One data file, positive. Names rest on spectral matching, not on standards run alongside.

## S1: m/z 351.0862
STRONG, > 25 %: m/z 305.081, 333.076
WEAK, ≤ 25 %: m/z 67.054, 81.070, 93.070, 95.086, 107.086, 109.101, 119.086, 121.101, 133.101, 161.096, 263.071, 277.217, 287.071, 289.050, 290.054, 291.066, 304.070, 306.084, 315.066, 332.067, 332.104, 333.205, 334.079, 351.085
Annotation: Composition C20H15O6+; not identified further. It comes off at 4.4 min.
Annotated peaks: 351.085 = C20H15O6+ (precursor); 333.076 = C20H13O5+ (H2O lost); 315.066 = C20H11O4+ (2 H2O lost); 305.081 = C19H13O4+ (CH2O2 lost); 291.066 = C18H11O4+ (C2H4O2 lost); 287.071 = C19H11O3+ (CH2O2 + H2O lost); 263.071 = C17H11O3+ (C3H4O3 lost); 67.054 = C5H7+

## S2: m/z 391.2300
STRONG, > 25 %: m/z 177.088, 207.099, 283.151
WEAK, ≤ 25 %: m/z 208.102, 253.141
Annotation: Hexa(methoxymethyl)melamine, C15H30N6O6, [M+H]+, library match (level 2). SMILES COCN(COC)c1nc(N(COC)COC)nc(N(COC)COC)n1. Compound class: Organonitrogen compounds. It comes off at 4.4 min.
Annotated peaks: 207.099 = C8H11N6O+ (C7H20O5 lost); 177.088 = C7H9N6+

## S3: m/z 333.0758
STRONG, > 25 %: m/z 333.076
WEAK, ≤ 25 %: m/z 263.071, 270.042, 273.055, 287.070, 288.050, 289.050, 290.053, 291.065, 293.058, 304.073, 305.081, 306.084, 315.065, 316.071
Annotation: Composition C20H13O5+; not identified further. It comes off at 4.4 min.
Annotated peaks: 333.076 = C20H13O5+ (precursor); 315.065 = C20H11O4+ (H2O lost); 305.081 = C19H13O4+ (CO lost); 304.073 = C19H12O4+•; 291.065 = C18H11O4+ (C2H2O lost); 287.070 = C19H11O3+ (CH2O2 lost); 263.071 = C17H11O3+ (C3H2O2 lost)

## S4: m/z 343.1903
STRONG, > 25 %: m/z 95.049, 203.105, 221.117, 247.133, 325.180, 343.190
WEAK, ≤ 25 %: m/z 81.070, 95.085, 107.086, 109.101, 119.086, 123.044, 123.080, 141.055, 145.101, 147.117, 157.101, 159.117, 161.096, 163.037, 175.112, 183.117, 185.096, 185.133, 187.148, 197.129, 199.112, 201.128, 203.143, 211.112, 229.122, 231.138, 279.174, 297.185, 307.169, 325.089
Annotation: Composition C21H27O4+; not identified further. It comes off at 4.4 min.
Annotated peaks: 343.190 = C21H27O4+ (precursor); 325.180 = C21H25O3+ (H2O lost); 307.169 = C21H23O2+ (2 H2O lost); 297.185 = C20H25O2+ (CH2O2 lost); 279.174 = C20H23O+ (CH2O2 + H2O lost); 247.133 = C15H19O3+ (C6H8O lost); 231.138 = C15H19O2+ (C6H8O2 lost); 229.122 = C15H17O2+ (C6H10O2 lost); 221.117 = C13H17O3+ (C8H10O lost); 211.112 = C15H15O+ (C6H12O3 lost); 203.143 = C14H19O+ (C7H8O3 lost); 201.128 = C14H17O+ (C7H10O3 lost); 199.112 = C14H15O+ (C7H12O3 lost); 187.148 = C14H19+ (C7H8O4 lost); 185.133 = C14H17+ (C7H10O4 lost); 185.096 = C13H13O+ (C8H14O3 lost); 183.117 = C14H15+ (C7H12O4 lost); 175.112 = C12H15O+ (C9H12O3 lost); 161.096 = C11H13O+ (C10H14O3 lost); 159.117 = C12H15+ (C9H12O4 lost); 157.101 = C12H13+ (C9H14O4 lost); 147.117 = C11H15+ (C10H12O4 lost); 145.101 = C11H13+ (C10H14O4 lost); 141.055 = C7H9O3+; 123.080 = C8H11O+; 123.044 = C7H7O2+; 119.086 = C9H11+; 109.101 = C8H13+; 107.086 = C8H11+; 95.085 = C7H11+; 95.049 = C6H7O+; 81.070 = C6H9+

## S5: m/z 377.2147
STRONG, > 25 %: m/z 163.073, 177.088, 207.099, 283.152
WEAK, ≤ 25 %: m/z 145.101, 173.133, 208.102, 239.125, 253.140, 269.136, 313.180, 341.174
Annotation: Level 2: C14H28N6O6 | [M+H]+ | COCN(CO)c1nc(N(COC)COC)nc(N(COC)COC)n1. It comes off at 4.4 min.
Annotated peaks: 283.152 = C11H19N6O3+ (C3H10O3 lost); 253.140 = C9H21N2O6+ (C5H8N4 lost); 207.099 = C8H11N6O+ (C6H18O5 lost); 177.088 = C7H9N6+; 163.073 = C6H7N6+

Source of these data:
Species: Alternaria
Mass spectrometer: Q Exactive
This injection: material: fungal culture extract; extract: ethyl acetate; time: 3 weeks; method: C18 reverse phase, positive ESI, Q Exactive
Data set: Chemical and Genetic Fungal Diversity
MassIVE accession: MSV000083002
